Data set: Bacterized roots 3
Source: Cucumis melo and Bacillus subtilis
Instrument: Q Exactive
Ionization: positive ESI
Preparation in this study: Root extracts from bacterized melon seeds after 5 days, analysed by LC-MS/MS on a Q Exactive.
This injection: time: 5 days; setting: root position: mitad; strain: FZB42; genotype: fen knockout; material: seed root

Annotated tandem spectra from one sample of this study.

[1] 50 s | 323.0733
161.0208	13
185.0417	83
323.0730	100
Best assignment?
C13H16NaO8+; most likely C13H16O8 as [M+Na]+. No structure assigned.
Peak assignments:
- 161.0208 C7H6NaO3+
- 185.0417 C6H10NaO5+
- 323.0730 precursor

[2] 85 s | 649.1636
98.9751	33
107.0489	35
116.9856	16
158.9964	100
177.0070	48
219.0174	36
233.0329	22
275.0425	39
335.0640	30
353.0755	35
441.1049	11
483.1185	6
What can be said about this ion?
Not annotated.

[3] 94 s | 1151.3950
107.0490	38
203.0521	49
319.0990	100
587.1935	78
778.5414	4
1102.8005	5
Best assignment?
Ion formula C48H72NaO30+; adduct and structure open.
Peak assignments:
- 107.0490 C7H7O+
- 203.0521 C6H12NaO6+
- 319.0990 C11H20NaO9+

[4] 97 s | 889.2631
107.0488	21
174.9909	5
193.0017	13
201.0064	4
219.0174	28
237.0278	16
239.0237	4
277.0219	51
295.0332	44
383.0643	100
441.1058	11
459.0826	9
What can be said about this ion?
Unassigned.

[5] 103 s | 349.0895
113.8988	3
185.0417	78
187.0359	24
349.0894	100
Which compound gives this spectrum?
Ion formula C15H18NaO8+; adduct and structure open.
Peak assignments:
- 185.0417 C6H10NaO5+
- 187.0359 C9H8NaO3+
- 349.0894 precursor
Candidates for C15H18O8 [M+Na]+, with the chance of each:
- O=C(O)C=Cc1ccc(OC2OC(CO)C(O)C(O)C2O)cc1: 0.14
- O=C(O)C=Cc1ccccc1OC1OC(CO)C(O)C(O)C1O: 0.09
- O=C(C=C(O)c1ccccc1)OC1OC(CO)C(O)C(O)C1O: 0.07
- something else: 0.70
